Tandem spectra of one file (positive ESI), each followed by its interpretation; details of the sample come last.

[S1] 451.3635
283.1752 : 3.7; 177.1125 : 8.9; 133.0861 : 43.0; 109.1014 : 3.3; 107.0705 : 3.5; 97.1014 : 4.4 = C7H13+; 95.0857 : 4.4 = C7H11+; 89.0599 : 100.0; 85.1014 : 19.1 = C6H13+; 81.0701 : 4.0 = C6H9+
Interpretation: Ion formula C24H51O7+; adduct and structure open. Class: Organooxygen compounds. (p = 1.00). RT = 10.3 min

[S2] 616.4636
371.2281 : 18.7 = C16H35O9+; 228.2691 : 6.8; 177.1124 : 27.6 = C8H17O4+; 171.1747 : 9.2; 133.0861 : 76.9; 117.0912 : 12.9 = C6H13O2+; 113.1326 : 15.9 = C8H17+; 97.1014 : 10.2 = C7H13+; 89.0599 : 100.0 = C4H9O2+; 87.0443 : 10.7 = C4H7O2+
Interpretation: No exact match. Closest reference: Polidocanol, CCCCCCCCCCCCOCCOCCOCCOCCOCCOCCOCCOCCOCCO ([M+NH4]+ 600.4681), shifted by +15.9949 (+O). 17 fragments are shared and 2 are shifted. That gives C30H62O11 ([M+NH4]+). The scaffold is a hypothesis. RT = 10.2 min

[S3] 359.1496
327.1234 : 36.3 = C19H19O5+ (CH4O lost); 295.0975 : 12.5 = C18H15O4+ (C2H8O2 lost); 285.1127 : 89.9 = C17H17O4+ (C3H6O2 lost); 253.0864 : 100.0 = C16H13O3+; 211.0757 : 50.6 = C14H11O2+; 121.1014 : 6.1 = C9H13+; 107.0854 : 7.1 = C8H11+; 95.0857 : 9.5 = C7H11+; 93.0701 : 6.9 = C7H9+; 81.0702 : 9.9 = C6H9+
Interpretation: C20H23O6+; most likely C20H22O6 as [M+H]+. No structure assigned. (p = 0.97). RT = 9.5 min

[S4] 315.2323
297.2218 : 9.3 = C21H29O+ (H2O lost); 173.0964 : 10.7 = C12H13O+; 163.1484 : 50.5 = C12H19+; 147.0807 : 9.9 = C10H11O+; 137.1327 : 8.4 = C10H17+; 135.0806 : 12.4 = C9H11O+; 121.0650 : 100.0 = C8H9O+; 107.0857 : 11.8 = C8H11+; 95.0857 : 21.2 = C7H11+; 81.0702 : 15.2 = C6H9+
Interpretation: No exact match. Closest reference: Methandrostenolone, CC12C=CC(=O)C=C1CCC1C2CCC2(C)C1CCC2(C)O ([M+H]+ 301.2162), shifted by +14.0157 (+CH2). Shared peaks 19, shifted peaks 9. That gives C21H30O2 ([M+H]+). Reads as one more CH2 (methylated form or homolog). The link is tentative. RT = 9.3 min

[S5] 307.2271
275.2010 : 100.0 = C18H27O2+ (CH4O lost); 133.1014 : 59.2; 121.1014 : 53.9 = C9H13+; 119.0857 : 66.9 = C9H11+; 109.1014 : 57.3 = C8H13+; 109.0650 : 72.5 = C7H9O+; 107.0857 : 71.0 = C8H11+; 105.0701 : 58.0 = C8H9+; 95.0857 : 76.7 = C7H11+; 81.0702 : 99.8 = C6H9+
Interpretation: Ion formula C19H31O3+; adduct and structure open. (p = 1.00). RT = 9.2 min

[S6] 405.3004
373.2750 : 28.4 = C24H37O3+ (CH4O lost); 369.2801 : 25.2 = C25H37O2+ (2 H2O lost); 355.2641 : 64.9 = C24H35O2+ (CH6O2 lost); 337.2532 : 29.3 = C24H33O+ (CH8O3 lost); 309.2583 : 100.0 = C23H33+ (C2H8O4 lost); 149.1328 : 19.8 = C11H17+; 149.0237 : 63.5; 145.1015 : 43.5 = C11H13+; 141.0912 : 18.8; 109.1014 : 24.5 = C8H13+
Interpretation: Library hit: methyl (3alpha)-3-hydroxy-12-oxocholan-24-oate; C25H40O4; [M+H]+; COC(=O)CCC(C)C1CCC2C3CCC4CC(O)CCC4(C)C3CC(=O)C12C. Belongs to Lipids and lipid-like molecules > Steroids and steroid derivatives. RT = 10.5 min

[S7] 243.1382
243.1384 : 91.8 = precursor; 225.1279 : 100.0 = C16H17O+ (H2O lost); 197.1327 : 37.6 = C15H17+ (CH2O2 lost); 183.1169 : 9.8 = C14H15+ (C2H4O2 lost); 175.1483 : 10.6; 147.1170 : 19.2 = C11H15+ (C5H4O2 lost); 133.1013 : 20.2; 109.1013 : 13.7 = C8H13+; 95.0856 : 18.9 = C7H11+; 81.0701 : 11.1 = C6H9+
Interpretation: Ion formula C16H19O2+; adduct and structure open. May be an in-source fragment. (p = 1.00). RT = 10.1 min

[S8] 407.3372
239.1495 : 10.0 = C10H23O6+; 195.1231 : 3.5 = C8H19O5+; 177.1125 : 7.4; 133.0862 : 44.9; 89.0599 : 100.0; 85.1014 : 15.6 = C6H13+
Interpretation: C22H46O6, seen as [M+H]+. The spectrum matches Laureth-5, CCCCCCCCCCCCOCCOCCOCCOCCOCCO (MSI level 2). Chain isomers are possible. Compound class: Organic oxygen compounds > Organooxygen compounds. RT = 10.9 min

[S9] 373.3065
373.3061 : 52.2 = precursor; 356.2804 : 10.0 = C20H38NO4+ (NH3 lost); 312.2537 : 100.0 = C18H34NO3+ (C2H7NO lost); 280.2275 : 61.8 = C17H30NO2+ (C3H11NO2 lost); 121.1013 : 6.1 = C9H13+; 109.1013 : 7.2 = C8H13+; 107.0857 : 6.6 = C8H11+; 95.0857 : 8.3 = C7H11+; 88.0759 : 6.8 = C4H10NO+; 81.0701 : 6.5 = C6H9+
Interpretation: C20H41N2O4+; most likely C20H40N2O4 as [M+H]+. No structure assigned. (p = 0.98). RT = 9.6 min

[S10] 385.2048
371.1895 : 65.8 = C19H31O5S+ (CH2 lost); 227.0741 : 22.4 = C11H15O3S+; 213.0583 : 34.4 = C10H13O3S+; 199.0426 : 56.1 = C9H11O3S+; 185.0270 : 100.0 = C8H9O3S+; 171.0114 : 54.2 = C7H7O3S+; 145.1015 : 22.7 = C11H13+; 131.0857 : 20.8 = C10H11+; 117.0700 : 15.3 = C9H9+; 85.1015 : 17.5 = C6H13+
Interpretation: C20H33O5S+; most likely C20H32O5S as [M+H]+. No structure assigned. (p = 1.00). RT = 9.4 min

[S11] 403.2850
385.2764 : 22.4; 367.2643 : 49.9 = C25H35O2+ (2 H2O lost); 353.2485 : 46.5 = C24H33O2+ (CH6O2 lost); 335.2376 : 100.0 = C24H31O+ (CH8O3 lost); 317.2271 : 57.8 = C24H29+ (CH10O4 lost); 253.1593 : 47.3; 235.1488 : 39.2; 227.1436 : 37.0 = C16H19O+; 209.1331 : 24.9 = C16H17+; 95.0857 : 22.9 = C7H11+
Interpretation: Ion formula C25H39O4+; adduct and structure open. Class: Steroids and steroid derivatives. (p = 0.99). RT = 9.5 min

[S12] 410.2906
375.2540 : 100.0 = C23H35O4+ (H2O + NH3 lost); 357.2433 : 28.0 = C23H33O3+ (2 H2O + NH3 lost); 325.2169 : 46.7 = C22H29O2+ (CH11NO3 lost); 315.2322 : 22.2 = C21H31O2+ (C2H9NO3 lost); 307.2060 : 25.4 = C22H27O+; 283.2067 : 10.0 = C20H27O+; 219.1385 : 14.5 = C14H19O2+; 159.1174 : 13.9 = C12H15+; 107.0858 : 9.9 = C8H11+; 89.0599 : 10.8
Interpretation: Ion formula C23H40NO5+; adduct and structure open. (p = 0.99). RT = 9.9 min

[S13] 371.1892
357.1736 : 64.7 = C18H29O5S+ (CH2 lost); 241.0894 : 11.8 = C12H17O3S+; 227.0741 : 17.8 = C11H15O3S+; 213.0583 : 32.0 = C10H13O3S+; 199.0426 : 48.2 = C9H11O3S+; 185.0269 : 100.0 = C8H9O3S+; 171.0113 : 57.6 = C7H7O3S+; 159.1171 : 12.7 = C12H15+; 145.1013 : 18.0 = C11H13+; 131.0857 : 16.5 = C10H11+
Interpretation: C19H31O5S+; most likely C19H30O5S as [M+H]+. No structure assigned. Class: Benzene and substituted derivatives. (p = 1.00). RT = 9.1 min

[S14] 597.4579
173.1541 : 100.0 = C10H21O2+; 162.0554 : 8.0; 133.0863 : 15.6; 117.0913 : 61.3 = C6H13O2+; 115.1121 : 73.5 = C7H15O+; 115.0757 : 7.5 = C6H11O2+; 101.0964 : 12.7 = C6H13O+; 97.1015 : 7.6 = C7H13+; 89.0599 : 23.8 = C4H9O2+; 85.1015 : 7.9 = C6H13+
Interpretation: Ion formula C31H65O10+; adduct and structure open. Class: Organooxygen compounds. (p = 0.93). RT = 10.8 min

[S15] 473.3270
455.3185 : 21.4; 437.3067 : 19.8 = C29H41O3+ (2 H2O lost); 427.3217 : 33.5; 327.2686 : 21.1; 199.1483 : 24.0 = C15H19+; 187.1483 : 27.4 = C14H19+; 185.1327 : 31.0 = C14H17+; 149.0964 : 100.0 = C10H13O+; 145.1014 : 19.9 = C11H13+; 135.1170 : 27.5 = C10H15+
Interpretation: Level 3: related to the [M+H]+ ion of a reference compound, C=C(C)C1CCC2(C(=O)O)CCC3(C)C(CCC4C5(C)CCC(=O)C(C)(C)C5C(O)CC43C)C12, with +O -CH2 (+1.9793 Da). 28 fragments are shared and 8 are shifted. That gives C29H44O5 ([M+H]+). Treat the relationship as a lead only. RT = 9.2 min

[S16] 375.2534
375.2551 : 46.1 = precursor; 325.2167 : 100.0 = C22H29O2+ (CH6O2 lost); 315.2321 : 59.2 = C21H31O2+ (C2H4O2 lost); 307.2054 : 67.4 = C22H27O+ (CH8O3 lost); 159.1172 : 63.9 = C12H15+; 145.1015 : 36.2 = C11H13+; 133.1014 : 38.0; 107.0858 : 48.4 = C8H11+; 95.0858 : 46.6 = C7H11+; 81.0702 : 46.4 = C6H9+
Interpretation: Ion formula C23H35O4+; adduct and structure open. (p = 1.00). RT = 9.9 min

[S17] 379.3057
343.2638 : 4.2; 239.1493 : 9.7 = C10H23O6+; 177.1124 : 6.8 = C8H17O4+; 151.0968 : 3.3; 133.0861 : 42.6; 89.0599 : 100.0 = C4H9O2+; 85.1014 : 22.1 = C6H13+; 83.0858 : 3.2
Interpretation: Ion formula C20H43O6+; adduct and structure open. Class: Organooxygen compounds. (p = 1.00). RT = 10.3 min

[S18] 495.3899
177.1125 : 9.6 = C8H17O4+; 133.0862 : 44.0; 117.0912 : 3.8 = C6H13O2+; 97.1014 : 3.4 = C7H13+; 89.0600 : 100.0 = C4H9O2+; 87.0443 : 3.7 = C4H7O2+; 85.1015 : 18.5 = C6H13+
Interpretation: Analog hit: Laureth-5 | CCCCCCCCCCCCOCCOCCOCCOCCOCCO | [M+H]+ | delta +88.0524 | +C4H8O2. 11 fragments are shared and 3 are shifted. That gives C26H54O8 ([M+H]+). Treat the relationship as a lead only. RT = 10.9 min

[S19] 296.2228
296.2229 : 28.0 = precursor; 264.1964 : 100.0 = C16H26NO2+ (CH4O lost); 264.1635 : 7.9; 255.1795 : 11.6; 250.2166 : 15.1 = C16H28NO+ (CH2O2 lost); 236.2013 : 31.3 = C15H26NO+ (C2H4O2 lost); 220.1703 : 38.5 = C14H22NO+ (C3H8O2 lost); 208.1702 : 8.7 = C13H22NO+ (C4H8O2 lost); 95.0858 : 7.7 = C7H11+; 81.0702 : 8.6 = C6H9+
Interpretation: C17H30NO3+; most likely C17H29NO3 as [M+H]+. No structure assigned. (p = 0.82). RT = 9.8 min

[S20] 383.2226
383.2226 : 100.0 = precursor; 365.2115 : 11.7 = C24H29O3+ (H2O lost); 147.0805 : 8.7 = C10H11O+; 121.1014 : 7.3 = C9H13+; 119.0856 : 7.9 = C9H11+; 111.0806 : 8.4 = C7H11O+; 107.0857 : 10.0 = C8H11+; 95.0857 : 10.1 = C7H11+; 93.0700 : 7.7 = C7H9+; 81.0702 : 7.5 = C6H9+
Interpretation: Ion formula probably C24H31O4+. (p = 0.90). RT = 9.2 min

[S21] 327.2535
295.2274 : 100.0 = C18H31O3+ (CH4O lost); 277.2167 : 75.5 = C18H29O2+ (CH6O2 lost); 169.1226 : 24.8 = C10H17O2+; 141.1276 : 52.5 = C9H17O+; 125.0963 : 22.6 = C8H13O+; 109.1014 : 24.4 = C8H13+; 107.0858 : 23.7 = C8H11+; 99.0806 : 35.7 = C6H11O+; 95.0857 : 21.8 = C7H11+; 81.0702 : 25.7 = C6H9+
Interpretation: C19H35O4+; most likely C19H34O4 as [M+H]+. No structure assigned. Class: Fatty Acyls. (p = 0.96). RT = 9.7 min.
Ranked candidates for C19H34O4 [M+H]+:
CCCCCC(=O)CCCC(=O)CCCCCCCC(=O)OC (in silico) (12%)
not listed (88%)

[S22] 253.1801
221.1542 : 100.0 = C14H21O2+ (CH4O lost); 203.1435 : 23.4 = C14H19O+ (CH6O2 lost); 193.1591 : 52.0 = C13H21O+ (C2H4O2 lost); 175.1485 : 47.9 = C13H19+ (C2H6O3 lost); 161.1329 : 25.0 = C12H17+ (C3H8O3 lost); 133.1014 : 20.8; 119.0858 : 31.2 = C9H11+; 105.0701 : 20.3 = C8H9+; 95.0857 : 21.1 = C7H11+; 81.0702 : 18.2 = C6H9+
Interpretation: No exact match. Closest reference: Methyl jasmonate, CCC=CCC1C(=O)CCC1CC(=O)OC ([M+H]+ 225.1485), shifted by +28.0313 (+C2H4). (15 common, 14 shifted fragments) Likely C15H24O3, observed as [M+H]+. The scaffold is a hypothesis. RT = 9.9 min

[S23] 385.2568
385.2569 : 100.0 = precursor; 256.1267 : 4.1; 255.1232 : 2.5; 178.0947 : 0.9; 177.0912 : 0.9 = C11H13O2+; 150.0998 : 0.7; 149.0965 : 1.0 = C10H13O+; 121.0650 : 0.8 = C8H9O+; 118.0582 : 3.3; 117.0548 : 11.6 = C5H9O3+
Interpretation: C19H38NaO6+; most likely C19H38O6 as [M+Na]+. No structure assigned. Another ion of the same compound would help confirm this. (p = 0.93). RT = 10.8 min

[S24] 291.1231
291.1234 : 100.0 = precursor; 273.1853 : 37.7; 259.0971 : 76.5 = C15H15O4+ (CH4O lost); 231.1020 : 50.0 = C14H15O3+ (C2H4O2 lost); 121.1014 : 34.8 = C9H13+; 109.1014 : 38.9 = C8H13+; 107.0857 : 32.9 = C8H11+; 95.0857 : 38.8 = C7H11+; 93.0700 : 34.3 = C7H9+; 81.0702 : 32.4 = C6H9+
Interpretation: Ion formula C16H19O5+; adduct and structure open. (p = 0.96). RT = 9.5 min

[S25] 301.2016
251.1647 : 51.1 = C15H23O3+ (CH6O2 lost); 237.1485 : 49.4 = C14H21O3+ (C2H8O2 lost); 219.1385 : 100.0 = C14H19O2+ (C2H10O3 lost); 201.1277 : 45.5 = C14H17O+; 191.1434 : 60.6 = C13H19O+; 173.1328 : 63.0 = C13H17+; 159.1171 : 50.6 = C12H15+; 121.1014 : 57.9 = C9H13+; 95.0857 : 77.1 = C7H11+; 81.0702 : 51.0 = C6H9+
Interpretation: C16H29O5+; most likely C16H28O5 as [M+H]+. No structure assigned. (p = 0.94). RT = 9.9 min

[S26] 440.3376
387.2902 : 32.2 = C25H39O3+ (2 H2O + NH3 lost); 369.2796 : 100.0 = C25H37O2+ (H9NO3 lost); 337.2531 : 15.3 = C24H33O+; 319.2426 : 10.4; 299.2585 : 14.7; 227.1437 : 8.0; 213.1641 : 8.3 = C16H21+; 209.1330 : 6.9 = C16H17+; 199.1484 : 6.2 = C15H19+; 115.0755 : 8.1 = C6H11O2+
Interpretation: C25H42O5, [M+NH4]+: Cholic Acid, Methyl Ester or an isomer (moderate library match). COC(=O)CCC(C)C1CCC2C3C(O)CC4CC(O)CCC4(C)C3CC(O)C12C. RT = 9.9 min

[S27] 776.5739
301.2743 : 3.1; 257.2480 : 5.2 = C16H33O2+; 177.1125 : 16.1 = C8H17O4+; 133.0862 : 50.8; 131.0705 : 3.6; 117.0912 : 10.5 = C6H13O2+; 97.1014 : 4.0; 89.0599 : 100.0 = C4H9O2+; 87.0443 : 12.8 = C4H7O2+; 85.1014 : 17.1 = C6H13+
Interpretation: C38H82NO14+; most likely C38H78O14 as [M+NH4]+. No structure assigned. Class: Organooxygen compounds. (p = 0.91). RT = 10.8 min.
Ranked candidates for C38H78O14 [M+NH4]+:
CCCCCCCCCCCCOCCOCCOCCOCCOCCOCCOCCOCCOCCOCCOCCOCCOCCO (30%)
not listed (70%)

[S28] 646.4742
171.1382 : 46.7 = C10H19O2+; 159.1383 : 76.7 = C9H19O2+; 145.1227 : 24.4 = C8H17O2+; 133.0862 : 36.8; 131.1069 : 20.9 = C7H15O2+; 115.1119 : 28.9 = C7H15O+; 103.0756 : 67.1 = C5H11O2+; 101.0963 : 20.3 = C6H13O+; 89.0599 : 100.0 = C4H9O2+; 87.0444 : 14.5 = C4H7O2+
Interpretation: C31H68NO12+; most likely C31H64O12 as [M+NH4]+. No structure assigned. (p = 0.96). RT = 9.3 min

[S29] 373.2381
270.2706 : 50.6; 269.2674 : 24.3; 221.1541 : 16.5 = C14H21O2+; 195.1381 : 13.5 = C12H19O2+; 173.0965 : 64.8 = C12H13O+; 163.1121 : 16.5 = C11H15O+; 147.1171 : 17.8 = C11H15+; 147.0808 : 100.0 = C10H11O+; 121.1014 : 19.9 = C9H13+; 121.0650 : 48.7 = C8H9O+
Interpretation: C23H33O4+; most likely C23H32O4 as [M+H]+. No structure assigned. Class: Steroids and steroid derivatives. (p = 0.97). RT = 9.8 min

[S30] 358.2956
358.2967 : 72.2 = precursor; 284.2588 : 100.0 = C17H34NO2+ (C3H6O2 lost); 130.0864 : 79.9 = C6H12NO2+; 88.0759 : 4.8 = C4H10NO+
Interpretation: Ion formula C20H40NO4+; adduct and structure open. (p = 1.00). RT = 10.1 min

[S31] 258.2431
258.2435 : 28.1 = precursor; 240.2326 : 4.3 = C15H30NO+ (H2O lost); 227.2009 : 10.9; 208.1417 : 3.3; 148.1204 : 4.7; 95.0857 : 3.9 = C7H11+; 85.1013 : 3.4 = C6H13+; 76.0760 : 100.0 = C3H10NO+
Interpretation: Level 3: C15H31NO2 | [M+H]+ | Lauric isopropanolamide or isomer | OC(C)CNC(=O)CCCCCCCCCCC Chain, branch and double-bond positions are not determined. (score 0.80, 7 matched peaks). RT = 10.2 min

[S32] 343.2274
325.2169 : 13.9 = C22H29O2+ (H2O lost); 297.2220 : 11.4 = C21H29O+ (CH2O2 lost); 269.1905 : 25.5 = C19H25O+ (C3H6O2 lost); 173.0964 : 11.4 = C12H13O+; 163.1484 : 14.7 = C12H19+; 147.0806 : 11.8 = C10H11O+; 135.1170 : 40.0 = C10H15+; 121.0650 : 100.0 = C8H9O+; 95.0857 : 13.8 = C7H11+; 81.0702 : 11.2 = C6H9+
Interpretation: C22H31O3+; most likely C22H30O3 as [M+H]+. No structure assigned. Class: Steroids and steroid derivatives. (p = 0.96). RT = 9.5 min.
Ranked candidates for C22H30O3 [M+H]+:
3-oxo-23,24-bisnorchola-1,4-dien-22-oate, CC(C(=O)O)C1CCC2C3CCC4=CC(=O)C=CC4(C)C3CCC12C (34%)
not listed (66%)

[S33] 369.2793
369.2800 : 100.0 = precursor; 337.2531 : 15.5 = C24H33O+ (CH4O lost); 213.1642 : 20.6 = C16H21+; 199.1484 : 16.6 = C15H19+; 159.1171 : 18.7 = C12H15+; 145.1015 : 16.6 = C11H13+; 119.0858 : 15.2 = C9H11+; 107.0857 : 19.4 = C8H11+; 95.0857 : 18.6 = C7H11+; 81.0702 : 16.1 = C6H9+
Interpretation: Ion formula C25H37O2+; adduct and structure open. Class: Steroids and steroid derivatives. (p = 1.00). RT = 9.9 min

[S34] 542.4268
525.4005 : 6.9 = C27H57O9+ (NH3 lost); 371.2283 : 8.2 = C16H35O9+; 177.1125 : 19.5 = C8H17O4+; 155.1797 : 3.9 = C11H23+; 133.0862 : 58.0; 117.0912 : 4.8 = C6H13O2+; 99.1170 : 3.8 = C7H15+; 89.0599 : 100.0 = C4H9O2+; 87.0443 : 5.1 = C4H7O2+; 85.1015 : 19.7 = C6H13+
Interpretation: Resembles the [M+NH4]+ spectrum of Polidocanol (CCCCCCCCCCCCOCCOCCOCCOCCOCCOCCOCCOCCOCCO, m/z 600.4681); the precursor differs by -C3H6O. (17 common, 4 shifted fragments) Ion C27H60NO9+, neutral C27H56O9. The scaffold is a hypothesis. RT = 10.6 min

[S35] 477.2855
477.2881 : 58.3 = precursor; 417.2656 : 63.1; 159.1172 : 59.3 = C12H15+; 133.1015 : 62.9; 121.1014 : 68.5 = C9H13+; 119.0859 : 65.6 = C9H11+; 107.0857 : 63.8 = C8H11+; 99.0443 : 100.0 = C5H7O2+; 95.0857 : 83.7 = C7H11+; 81.0702 : 74.2 = C6H9+
Interpretation: Ion formula C27H41O7+; adduct and structure open. (p = 1.00). RT = 9.5 min

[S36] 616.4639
159.1384 : 100.0 = C9H19O2+; 147.1019 : 18.1 = C7H15O3+; 145.1228 : 21.7 = C8H17O2+; 133.0862 : 19.2; 131.1070 : 18.4 = C7H15O2+; 115.1121 : 40.0 = C7H15O+; 103.0756 : 80.6 = C5H11O2+; 101.0964 : 29.9 = C6H13O+; 89.0600 : 67.2 = C4H9O2+; 87.0808 : 17.8 = C5H11O+
Interpretation: C30H66NO11+; most likely C30H62O11 as [M+NH4]+. No structure assigned. Class: Organooxygen compounds. (p = 0.96). RT = 9.7 min

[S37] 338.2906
321.2642 : 42.5 = C17H37O5+ (NH3 lost); 250.1080 : 3.3; 215.2007 : 5.5; 195.1230 : 49.8 = C8H19O5+; 177.1125 : 11.8; 151.0968 : 6.8 = C6H15O4+; 133.0862 : 44.7; 107.0704 : 8.6 = C4H11O3+; 89.0599 : 100.0; 85.1014 : 16.5 = C6H13+
Interpretation: C17H40NO5+; most likely C17H36O5 as [M+NH4]+. No structure assigned. Class: Organooxygen compounds. (p = 0.99). RT = 10.0 min.
Ranked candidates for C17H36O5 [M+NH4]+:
2-[2-[2-(2-nonoxyethoxy)ethoxy]ethoxy]ethanol, CCCCCCCCCOCCOCCOCCOCCO (34%)
2-[2-[2-[2-(7-methyloctoxy)ethoxy]ethoxy]ethoxy]ethanol, CC(C)CCCCCCOCCOCCOCCOCCO (6%)
not listed (60%)

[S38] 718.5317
718.5338 : 18.4 = precursor; 177.1126 : 24.4 = C8H17O4+; 145.0862 : 25.0 = C7H13O3+; 133.0862 : 77.6; 131.0706 : 17.6 = C6H11O3+; 117.0913 : 38.2 = C6H13O2+; 113.1327 : 22.6 = C8H17+; 97.1014 : 15.1 = C7H13+; 89.0599 : 100.0 = C4H9O2+; 87.0443 : 18.7 = C4H7O2+
Interpretation: Ion formula C35H76NO13+; adduct and structure open. (p = 0.96). RT = 10.4 min

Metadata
Source given for the study: environmental samples
MS platform: Q Exactive
Material: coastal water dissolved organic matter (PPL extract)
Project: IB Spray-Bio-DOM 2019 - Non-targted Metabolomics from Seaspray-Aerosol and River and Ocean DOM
